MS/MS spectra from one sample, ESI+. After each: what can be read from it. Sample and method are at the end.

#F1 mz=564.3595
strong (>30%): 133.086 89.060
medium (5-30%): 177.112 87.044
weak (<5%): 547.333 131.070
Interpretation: Neutral formula C24H50O13 ([M+NH4]+); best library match dodecaethylene glycol, SMILES OCCOCCOCCOCCOCCOCCOCCOCCOCCOCCOCCOCCO. A positional isomer or stereoisomer could give the same spectrum. Observed at 4.2 min.
Peak assignments: 87.044 C4H7O2+; 89.060 C4H9O2+ (piece *CCOCCO); 131.070 C6H11O3+; 133.086 C6H13O3+ (piece *CCOCCOCCO); 177.112 C8H17O4+ (piece *CCOCCOCCOCCO); 547.333 C24H51O13+ loss of NH3

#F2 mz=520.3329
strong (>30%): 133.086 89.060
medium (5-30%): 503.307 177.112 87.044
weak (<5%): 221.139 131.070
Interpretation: Neutral formula C22H46O12 ([M+NH4]+); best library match undecaethylene glycol, SMILES OCCOCCOCCOCCOCCOCCOCCOCCOCCOCCOCCO. Observed at 4.2 min.
Peak assignments: 87.044 C4H7O2+; 89.060 C4H9O2+ (piece *CCOCCO); 131.070 C6H11O3+; 133.086 C6H13O3+ (piece *CCOCCOCCO); 177.112 C8H17O4+ (piece *CCOCCOCCOCCO); 221.139 C10H21O5+ (piece *CCOCCOCCOCCOCCO); 503.307 C22H47O12+ loss of NH3

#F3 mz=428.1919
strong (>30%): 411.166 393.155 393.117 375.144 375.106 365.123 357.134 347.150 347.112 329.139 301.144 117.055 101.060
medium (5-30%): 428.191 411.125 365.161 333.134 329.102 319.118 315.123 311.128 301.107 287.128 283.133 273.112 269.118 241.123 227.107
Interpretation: C20H30NO9+; most likely C20H26O9 as [M+NH4]+. No structure assigned. Observed at 4.2 min.
Peak assignments: 101.060 C5H9O2+; 117.055 C5H9O3+; 227.107 C15H15O2+; 269.118 C17H17O3+; 283.133 C18H19O3+; 287.128 C17H19O4+; 301.107 C17H17O5+; 301.144 C18H21O4+; 311.128 C19H19O4+; 315.123 C18H19O5+; 319.118 C17H19O6+; 329.102 C18H17O6+ loss of C2H13NO3; 329.139 C19H21O5+ loss of CH9NO4; 333.134 C18H21O6+ loss of C2H9NO3; 347.112 C18H19O7+ loss of C2H11NO2; 347.150 C19H23O6+ loss of CH7NO3; 357.134 C20H21O6+ loss of H9NO3; 365.123 C18H21O8+ loss of C2H9NO; 375.144 C20H23O7+ loss of 2 H2O + NH3; 393.155 C20H25O8+ loss of H2O + NH3; 411.166 C20H27O9+ loss of NH3; 428.191 C20H30NO9+ (precursor)

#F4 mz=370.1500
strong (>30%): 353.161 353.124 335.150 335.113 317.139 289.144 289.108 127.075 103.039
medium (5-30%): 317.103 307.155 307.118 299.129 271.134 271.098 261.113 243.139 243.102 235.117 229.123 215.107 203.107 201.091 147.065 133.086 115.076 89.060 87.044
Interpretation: C17H24NO8+; most likely C17H20O8 as [M+NH4]+. No structure assigned. Observed at 4.2 min.
Peak assignments: 87.044 C4H7O2+; 89.060 C4H9O2+; 103.039 C4H7O3+; 115.076 C6H11O2+; 127.075 C7H11O2+; 133.086 C6H13O3+; 147.065 C6H11O4+; 201.091 C13H13O2+; 203.107 C13H15O2+; 215.107 C14H15O2+; 229.123 C15H17O2+; 243.102 C15H15O3+; 243.139 C16H19O2+; 261.113 C15H17O4+; 271.098 C16H15O4+ loss of CH9NO4; 289.108 C16H17O5+ loss of CH7NO3; 307.118 C16H19O6+ loss of CH5NO2; 317.103 C17H17O6+ loss of 2 H2O + NH3; 335.113 C17H19O7+ loss of H2O + NH3; 353.124 C17H21O8+ loss of NH3

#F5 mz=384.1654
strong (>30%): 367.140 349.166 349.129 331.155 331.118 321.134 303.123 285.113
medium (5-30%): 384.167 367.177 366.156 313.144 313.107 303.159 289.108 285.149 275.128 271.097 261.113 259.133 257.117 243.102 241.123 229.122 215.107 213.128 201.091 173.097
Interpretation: Composition C18H26NO8+; not identified further. Observed at 4.2 min.
Peak assignments: 173.097 C12H13O+; 201.091 C13H13O2+; 213.128 C15H17O+; 215.107 C14H15O2+; 229.122 C15H17O2+; 241.123 C16H17O2+; 243.102 C15H15O3+; 257.117 C16H17O3+; 259.133 C16H19O3+; 261.113 C15H17O4+; 271.097 C16H15O4+; 275.128 C16H19O4+; 285.113 C17H17O4+ loss of CH9NO4; 289.108 C16H17O5+ loss of C2H9NO3; 303.123 C17H19O5+ loss of CH7NO3; 313.107 C18H17O5+ loss of H9NO3; 321.134 C17H21O6+ loss of CH5NO2; 331.118 C18H19O6+ loss of 2 H2O + NH3; 349.129 C18H21O7+ loss of H2O + NH3; 366.156 C18H24NO7+ loss of H2O; 367.140 C18H23O8+ loss of NH3; 384.167 C18H26NO8+ (precursor)

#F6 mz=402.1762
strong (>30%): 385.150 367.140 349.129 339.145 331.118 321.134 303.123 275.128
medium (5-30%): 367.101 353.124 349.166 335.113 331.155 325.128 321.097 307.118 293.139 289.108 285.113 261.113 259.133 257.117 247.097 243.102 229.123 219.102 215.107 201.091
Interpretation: C18H28NO9+; most likely C18H24O9 as [M+NH4]+. No structure assigned. Observed at 4.3 min.
Peak assignments: 201.091 C13H13O2+; 215.107 C14H15O2+; 219.102 C13H15O3+; 229.123 C15H17O2+; 243.102 C15H15O3+; 257.117 C16H17O3+; 259.133 C16H19O3+; 261.113 C15H17O4+; 275.128 C16H19O4+; 285.113 C17H17O4+; 289.108 C16H17O5+; 293.139 C16H21O5+; 303.123 C17H19O5+ loss of CH9NO4; 307.118 C16H19O6+ loss of C2H9NO3; 321.097 C16H17O7+ loss of C2H11NO2; 321.134 C17H21O6+ loss of CH7NO3; 325.128 C16H21O7+ loss of C2H7NO2; 331.118 C18H19O6+ loss of H9NO3; 335.113 C17H19O7+ loss of CH9NO2; 339.145 C17H23O7+ loss of CH5NO2; 349.129 C18H21O7+ loss of 2 H2O + NH3; 353.124 C17H21O8+ loss of CH7NO; 367.140 C18H23O8+ loss of H2O + NH3; 385.150 C18H25O9+ loss of NH3

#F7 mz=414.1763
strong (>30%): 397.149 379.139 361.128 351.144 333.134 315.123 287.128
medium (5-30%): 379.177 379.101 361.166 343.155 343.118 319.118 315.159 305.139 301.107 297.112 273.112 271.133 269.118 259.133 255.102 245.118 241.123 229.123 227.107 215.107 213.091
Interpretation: C19H28NO9+; most likely C19H24O9 as [M+NH4]+. No structure assigned. Observed at 4.2 min.
Peak assignments: 213.091 C14H13O2+; 215.107 C14H15O2+; 227.107 C15H15O2+; 229.123 C15H17O2+; 241.123 C16H17O2+; 245.118 C15H17O3+; 255.102 C16H15O3+; 259.133 C16H19O3+; 269.118 C17H17O3+; 271.133 C17H19O3+; 273.112 C16H17O4+; 287.128 C17H19O4+; 297.112 C18H17O4+; 301.107 C17H17O5+; 305.139 C17H21O5+; 315.123 C18H19O5+ loss of CH9NO4; 319.118 C17H19O6+ loss of C2H9NO3; 333.134 C18H21O6+ loss of CH7NO3; 343.118 C19H19O6+ loss of H9NO3; 351.144 C18H23O7+ loss of CH5NO2; 361.128 C19H21O7+ loss of 2 H2O + NH3; 379.139 C19H23O8+ loss of H2O + NH3; 397.149 C19H25O9+ loss of NH3

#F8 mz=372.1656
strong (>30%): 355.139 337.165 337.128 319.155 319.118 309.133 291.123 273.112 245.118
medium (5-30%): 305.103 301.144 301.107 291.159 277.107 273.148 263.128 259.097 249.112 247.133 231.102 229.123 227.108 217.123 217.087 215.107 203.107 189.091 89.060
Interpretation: C17H26NO8+; most likely C17H22O8 as [M+NH4]+. No structure assigned. Observed at 4.2 min.
Peak assignments: 89.060 C4H9O2+; 189.091 C12H13O2+; 203.107 C13H15O2+; 215.107 C14H15O2+; 217.123 C14H17O2+; 227.108 C15H15O2+; 229.123 C15H17O2+; 231.102 C14H15O3+; 245.118 C15H17O3+; 247.133 C15H19O3+; 249.112 C14H17O4+; 259.097 C15H15O4+; 263.128 C15H19O4+; 273.112 C16H17O4+ loss of CH9NO4; 277.107 C15H17O5+ loss of C2H9NO3; 291.123 C16H19O5+ loss of CH7NO3; 301.107 C17H17O5+ loss of H9NO3; 305.103 C16H17O6+ loss of CH9NO2; 309.133 C16H21O6+ loss of CH5NO2; 319.118 C17H19O6+ loss of 2 H2O + NH3; 337.128 C17H21O7+ loss of H2O + NH3; 355.139 C17H23O8+ loss of NH3

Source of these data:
Source given for the study: Ocean Environmental Samples
Acquired on: Q Exactive
Method: Q Exactive
Data set: 220420 CCEP2107Colimitation EnvMetabOrbi
MassIVE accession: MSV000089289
